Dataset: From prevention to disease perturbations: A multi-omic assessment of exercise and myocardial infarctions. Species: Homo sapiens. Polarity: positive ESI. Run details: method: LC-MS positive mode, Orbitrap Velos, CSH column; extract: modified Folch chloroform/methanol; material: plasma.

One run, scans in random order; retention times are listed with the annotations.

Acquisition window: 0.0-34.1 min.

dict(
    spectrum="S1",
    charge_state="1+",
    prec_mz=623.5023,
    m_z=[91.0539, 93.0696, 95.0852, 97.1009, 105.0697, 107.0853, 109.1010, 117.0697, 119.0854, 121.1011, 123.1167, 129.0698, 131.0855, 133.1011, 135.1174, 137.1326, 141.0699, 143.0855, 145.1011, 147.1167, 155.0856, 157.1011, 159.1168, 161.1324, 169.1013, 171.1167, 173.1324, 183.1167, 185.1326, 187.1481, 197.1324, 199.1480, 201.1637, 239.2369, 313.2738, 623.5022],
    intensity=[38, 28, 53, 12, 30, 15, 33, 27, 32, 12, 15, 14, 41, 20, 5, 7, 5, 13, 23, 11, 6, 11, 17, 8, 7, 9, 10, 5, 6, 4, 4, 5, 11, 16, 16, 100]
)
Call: Likely formula C41H68O5 ([M+H-H2O]+, ion C41H67O4+). Retention time: 14.41 min.
Peak formulas, by exact mass: 91.0539 C7H7+; 93.0696 C7H9+; 95.0852 C7H11+; 97.1009 C7H13+; 105.0697 C8H9+; 107.0853 C8H11+; 109.1010 C8H13+; 117.0697 C9H9+; 119.0854 C9H11+; 121.1011 C9H13+; 123.1167 C9H15+; 129.0698 C10H9+; 131.0855 C10H11+; 133.1011 C10H13+; 135.1174 C10H15+; 137.1326 C10H17+; 141.0699 C11H9+; 143.0855 C11H11+; 145.1011 C11H13+; 147.1167 C11H15+; 155.0856 C12H11+; 157.1011 C12H13+; 159.1168 C12H15+; 161.1324 C12H17+; 169.1013 C13H13+; 171.1167 C13H15+; 173.1324 C13H17+; 183.1167 C14H15+; 185.1326 C14H17+; 187.1481 C14H19+; 197.1324 C15H17+; 199.1480 C15H19+; 201.1637 C15H21+; 239.2369 C16H31O+; 313.2738 C19H37O3+; 623.5022 precursor

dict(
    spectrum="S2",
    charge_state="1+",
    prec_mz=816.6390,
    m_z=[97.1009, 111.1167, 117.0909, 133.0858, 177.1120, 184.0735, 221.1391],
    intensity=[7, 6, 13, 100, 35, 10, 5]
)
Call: Likely formula C42H86O13 ([M+NH4]+, ion C42H90NO13+). Likely class: Organooxygen compounds. Retention time: 11.55 min.
Candidates for C42H86O13 [M+NH4]+, with the chance of each: CCCCCCCCCCCCCCCCCCOCCOCCOCCOCCOCCOCCOCCOCCOCCOCCOCCOCCO, p=0.49; none of these, p=0.51
Peak formulas, by exact mass: 97.1009 C7H13+; 111.1167 C8H15+; 117.0909 C6H13O2+; 133.0858 C6H13O3+; 177.1120 C8H17O4+; 184.0735 C9H12O4+•; 221.1391 C10H21O5+

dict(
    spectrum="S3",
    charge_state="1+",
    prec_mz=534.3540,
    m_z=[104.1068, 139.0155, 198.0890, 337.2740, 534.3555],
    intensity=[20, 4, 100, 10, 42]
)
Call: Ion formula C27H53NO7P+; adduct and structure open. Retention time: 7.67 min.
Candidates for C27H53NO7P [M]+, with the chance of each: CCCCCC=CCC=CCCCCCCCC(=O)OCC(O)COP(=O)(OC)OCC[N+](C)(C)C (in silico), p=0.13; none of these, p=0.87
Peak formulas, by exact mass: 104.1068 C5H14NO+; 139.0155 C3H8O4P+; 198.0890 C6H17NO4P+; 337.2740 C21H37O3+ (C6H16NO4P lost); 534.3555 precursor

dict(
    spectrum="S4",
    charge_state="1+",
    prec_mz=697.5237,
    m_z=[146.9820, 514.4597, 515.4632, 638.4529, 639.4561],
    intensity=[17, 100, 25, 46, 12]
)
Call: [M+Na]+ of SM 32:1;O2, C37H75N2O6P. Retention time: 15.69 min.
Peak formulas, by exact mass: 146.9820 C2H5NaO4P+; 638.4529 C34H66NNaO6P+ (C3H9N lost)

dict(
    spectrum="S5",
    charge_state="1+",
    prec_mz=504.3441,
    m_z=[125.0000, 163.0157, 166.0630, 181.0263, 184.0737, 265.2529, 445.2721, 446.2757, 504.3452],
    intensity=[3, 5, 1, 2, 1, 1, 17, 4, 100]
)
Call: Ion formula C26H51NO6P+; adduct and structure open. Retention time: 7.68 min.
Peak formulas, by exact mass: 125.0000 C2H6O4P+; 163.0157 C5H8O4P+; 166.0630 C5H13NO3P+; 181.0263 C5H10O5P+; 184.0737 C5H15NO4P+; 265.2529 C18H33O+; 445.2721 C23H42O6P+ (C3H9N lost); 504.3452 precursor

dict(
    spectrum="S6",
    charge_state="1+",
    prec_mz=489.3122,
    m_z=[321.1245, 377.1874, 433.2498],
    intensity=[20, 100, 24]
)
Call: Likely formula C29H45O4P ([M+H]+, ion C29H46O4P+). Retention time: 12.66 min.
Candidates for C29H45O4P [M+H]+, with the chance of each: bis(2,4-ditert-butylphenyl) methyl phosphate, COP(=O)(Oc1ccc(C(C)(C)C)cc1C(C)(C)C)Oc1ccc(C(C)(C)C)cc1C(C)(C)C, p=0.37; none of these, p=0.63
Peak formulas, by exact mass: 321.1245 C17H22O4P+ (C12H24 lost); 377.1874 C21H30O4P+ (C8H16 lost); 433.2498 C25H38O4P+ (C4H8 lost)

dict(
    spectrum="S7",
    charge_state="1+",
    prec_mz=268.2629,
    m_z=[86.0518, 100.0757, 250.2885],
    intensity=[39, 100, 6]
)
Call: Ion formula C17H34NO+; adduct and structure open. Retention time: 9.32 min.
Peak formulas, by exact mass: 100.0757 C5H10NO+ (C12H24 lost)

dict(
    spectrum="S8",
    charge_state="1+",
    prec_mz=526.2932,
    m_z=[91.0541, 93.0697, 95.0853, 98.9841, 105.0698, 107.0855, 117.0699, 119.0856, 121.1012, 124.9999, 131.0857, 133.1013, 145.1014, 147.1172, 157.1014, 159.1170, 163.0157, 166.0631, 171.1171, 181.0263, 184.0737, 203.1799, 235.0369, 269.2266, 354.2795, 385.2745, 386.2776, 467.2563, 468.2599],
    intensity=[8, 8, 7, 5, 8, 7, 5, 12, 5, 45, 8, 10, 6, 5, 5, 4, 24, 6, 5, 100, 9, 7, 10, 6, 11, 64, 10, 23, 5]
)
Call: Ion formula C27H45NO7P+; adduct and structure open. Likely class: Glycerophospholipids. Retention time: 6.64 min.
Peak formulas, by exact mass: 91.0541 C7H7+; 93.0697 C7H9+; 95.0853 C7H11+; 98.9841 H4O4P+; 105.0698 C8H9+; 107.0855 C8H11+; 117.0699 C9H9+; 119.0856 C9H11+; 121.1012 C9H13+; 124.9999 C2H6O4P+; 131.0857 C10H11+; 133.1013 C10H13+; 145.1014 C11H13+; 147.1172 C11H15+; 157.1014 C12H13+; 159.1170 C12H15+; 163.0157 C5H8O4P+; 166.0631 C5H13NO3P+; 171.1171 C13H15+; 181.0263 C5H10O5P+; 184.0737 C5H15NO4P+; 203.1799 C15H23+; 235.0369 C8H12O6P+; 269.2266 C20H29+; 354.2795 C24H36NO+ (C3H9O6P lost); 385.2745 C25H37O3+ (C2H8NO4P lost); 467.2563 C25H40O6P+ (C2H5NO lost)

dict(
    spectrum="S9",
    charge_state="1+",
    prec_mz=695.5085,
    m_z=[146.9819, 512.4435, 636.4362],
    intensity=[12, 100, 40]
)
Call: Likely formula C37H73N2O6P ([M+Na]+, ion C37H73N2NaO6P+). Likely class: Sphingolipids. Retention time: 13.78 min.
Peak formulas, by exact mass: 146.9819 C2H5NaO4P+; 512.4435 C32H59NNaO2+ (C5H14NO4P lost); 636.4362 C34H64NNaO6P+ (C3H9N lost)

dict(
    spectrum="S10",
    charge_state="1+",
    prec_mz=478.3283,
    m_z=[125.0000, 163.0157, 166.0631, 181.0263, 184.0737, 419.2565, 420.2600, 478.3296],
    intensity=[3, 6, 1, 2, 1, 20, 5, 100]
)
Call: Ion formula C24H49NO6P+; adduct and structure open. Likely class: Glycerophospholipids. Retention time: 7.40 min.
Peak formulas, by exact mass: 125.0000 C2H6O4P+; 163.0157 C5H8O4P+; 166.0631 C5H13NO3P+; 181.0263 C5H10O5P+; 184.0737 C5H15NO4P+; 419.2565 C21H40O6P+ (C3H9N lost); 478.3296 precursor

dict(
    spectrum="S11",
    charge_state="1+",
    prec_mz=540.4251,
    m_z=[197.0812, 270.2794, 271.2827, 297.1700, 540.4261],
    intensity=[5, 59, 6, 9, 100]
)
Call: C31H58NO6+ fits the precursor and fragments; [M+H]+ of C31H57NO6. Structure not assigned. Retention time: 13.46 min.
Peak formulas, by exact mass: 197.0812 C10H13O4+; 270.2794 C17H36NO+; 297.1700 C16H25O5+; 540.4261 precursor

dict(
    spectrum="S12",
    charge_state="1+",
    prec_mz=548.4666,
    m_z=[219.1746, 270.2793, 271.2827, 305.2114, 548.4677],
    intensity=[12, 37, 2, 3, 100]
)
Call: Precursor ion composition C34H62NO4+; no structure assigned. Retention time: 14.61 min.
Peak formulas, by exact mass: 219.1746 C15H23O+; 270.2793 C17H36NO+; 305.2114 C19H29O3+; 548.4677 precursor

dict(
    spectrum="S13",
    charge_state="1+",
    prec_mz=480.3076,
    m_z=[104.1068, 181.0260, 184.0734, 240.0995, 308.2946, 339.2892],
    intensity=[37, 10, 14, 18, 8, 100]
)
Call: Ion formula C23H47NO7P+; adduct and structure open. Likely class: Glycerophospholipids. Retention time: 7.91 min.
Peak formulas, by exact mass: 104.1068 C5H14NO+; 181.0260 C5H10O5P+; 184.0734 C5H15NO4P+; 240.0995 C8H19NO5P+; 308.2946 C20H38NO+ (C3H9O6P lost); 339.2892 C21H39O3+ (C2H8NO4P lost)

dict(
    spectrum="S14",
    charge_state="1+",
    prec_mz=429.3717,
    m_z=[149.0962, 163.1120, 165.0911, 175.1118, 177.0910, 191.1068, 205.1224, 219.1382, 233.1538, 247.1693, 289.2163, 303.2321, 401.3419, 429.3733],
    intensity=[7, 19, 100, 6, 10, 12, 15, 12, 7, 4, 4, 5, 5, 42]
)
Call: Ion formula C29H49O2+; adduct and structure open. Retention time: 15.71 min.
Peak formulas, by exact mass: 149.0962 C10H13O+; 163.1120 C11H15O+; 165.0911 C10H13O2+; 175.1118 C12H15O+; 177.0910 C11H13O2+; 191.1068 C12H15O2+; 205.1224 C13H17O2+; 219.1382 C14H19O2+; 233.1538 C15H21O2+ (C14H28 lost); 247.1693 C16H23O2+ (C13H26 lost); 289.2163 C19H29O2+ (C10H20 lost); 303.2321 C20H31O2+ (C9H18 lost); 401.3419 C27H45O2+ (C2H4 lost); 429.3733 precursor

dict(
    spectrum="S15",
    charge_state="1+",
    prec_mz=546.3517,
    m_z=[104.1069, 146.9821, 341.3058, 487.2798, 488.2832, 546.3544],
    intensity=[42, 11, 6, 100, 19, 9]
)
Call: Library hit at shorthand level: LPC 18:0 | C26H54NO7P | [M+Na]+. Compound class: lysophosphatidylcholine. Retention time: 8.87 min.
Peak formulas, by exact mass: 104.1069 C5H14NO+; 146.9821 C2H5NaO4P+; 341.3058 C21H41O3+; 487.2798 C23H45NaO7P+ (C3H9N lost); 546.3544 precursor

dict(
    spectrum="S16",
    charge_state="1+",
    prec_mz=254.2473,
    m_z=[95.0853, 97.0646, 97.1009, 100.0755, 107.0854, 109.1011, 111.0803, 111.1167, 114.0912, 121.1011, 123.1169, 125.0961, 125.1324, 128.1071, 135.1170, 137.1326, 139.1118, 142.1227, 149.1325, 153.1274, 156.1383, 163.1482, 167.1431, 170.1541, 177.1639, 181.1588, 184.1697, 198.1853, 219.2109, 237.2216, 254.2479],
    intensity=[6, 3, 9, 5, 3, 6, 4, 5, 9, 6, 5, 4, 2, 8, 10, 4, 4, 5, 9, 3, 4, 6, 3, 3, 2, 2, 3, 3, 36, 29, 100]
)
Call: Likely formula C16H31NO ([M+H]+, ion C16H32NO+). Likely class: Fatty Acyls. Retention time: 7.75 min.
Peak formulas, by exact mass: 95.0853 C7H11+ (C9H21NO lost); 97.0646 C6H9O+ (C10H23N lost); 97.1009 C7H13+ (C9H19NO lost); 100.0755 C5H10NO+ (C11H22 lost); 107.0854 C8H11+ (C8H21NO lost); 109.1011 C8H13+ (C8H19NO lost); 111.0803 C7H11O+ (C9H21N lost); 111.1167 C8H15+ (C8H17NO lost); 114.0912 C6H12NO+ (C10H20 lost); 121.1011 C9H13+ (C7H19NO lost); 123.1169 C9H15+ (C7H17NO lost); 125.0961 C8H13O+ (C8H19N lost); 125.1324 C9H17+ (C7H15NO lost); 128.1071 C7H14NO+ (C9H18 lost); 135.1170 C10H15+ (C6H17NO lost); 137.1326 C10H17+ (C6H15NO lost); 139.1118 C9H15O+ (C7H17N lost); 142.1227 C8H16NO+ (C8H16 lost); 153.1274 C10H17O+ (C6H15N lost); 156.1383 C9H18NO+ (C7H14 lost); 167.1431 C11H19O+ (C5H13N lost); 170.1541 C10H20NO+ (C6H12 lost); 177.1639 C13H21+ (C3H11NO lost); 181.1588 C12H21O+ (C4H11N lost); 184.1697 C11H22NO+ (C5H10 lost); 198.1853 C12H24NO+ (C4H8 lost); 219.2109 C16H27+ (H2O + NH3 lost); 237.2216 C16H29O+ (NH3 lost); 254.2479 precursor

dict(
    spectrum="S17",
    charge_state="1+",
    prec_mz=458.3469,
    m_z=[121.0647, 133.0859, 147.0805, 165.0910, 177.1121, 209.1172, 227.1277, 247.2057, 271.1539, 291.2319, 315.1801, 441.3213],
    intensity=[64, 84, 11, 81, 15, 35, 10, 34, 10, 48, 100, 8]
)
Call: Likely formula C25H44O6 ([M+NH4]+, ion C25H48NO6+). Likely class: Benzene and substituted derivatives. Retention time: 6.78 min.
Candidates for C25H44O6 [M+NH4]+, with the chance of each: CCCCCCC(C)(C)c1ccc(OCCOCCOCCOCCOCCO)cc1, p=0.43; CCCCCCCCCc1ccc(OCCOCCOCCOCCOCCO)cc1, p=0.11; CCCCCC(C)(CC)c1ccc(OCCOCCOCCOCCOCCO)cc1, p=0.04; CCC(C)CCC(CC)c1ccc(OCCOCCOCCOCCOCCO)cc1, p=0.04; none of these, p=0.38
Peak formulas, by exact mass: 121.0647 C8H9O+; 147.0805 C10H11O+; 165.0910 C10H13O2+; 209.1172 C12H17O3+; 227.1277 C12H19O4+; 247.2057 C17H27O+; 271.1539 C14H23O5+ (C11H25NO lost); 315.1801 C16H27O6+ (C9H21N lost); 441.3213 C25H45O6+ (NH3 lost)

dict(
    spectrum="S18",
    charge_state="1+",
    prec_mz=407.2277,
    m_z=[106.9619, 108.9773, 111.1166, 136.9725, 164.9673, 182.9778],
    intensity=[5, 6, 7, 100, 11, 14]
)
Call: Likely formula C20H38O4S2 ([M+H]+, ion C20H39O4S2+). Retention time: 11.26 min.
Candidates for C20H38O4S2 [M+H]+, with the chance of each: CCCCC(CC)COC(=O)CSSCC(=O)OCC(CC)CCCC, p=0.26; CC(C)CCCCCOC(=O)CSSCC(=O)OCCCCCC(C)C, p=0.12; octyl 2-[(2-octoxy-2-oxoethyl)disulfanyl]acetate, CCCCCCCCOC(=O)CSSCC(=O)OCCCCCCCC, p=0.06; none of these, p=0.56
Peak formulas, by exact mass: 106.9619 C2H3OS2+; 108.9773 C2H5OS2+; 111.1166 C8H15+; 136.9725 C3H5O2S2+; 164.9673 C4H5O3S2+; 182.9778 C4H7O4S2+
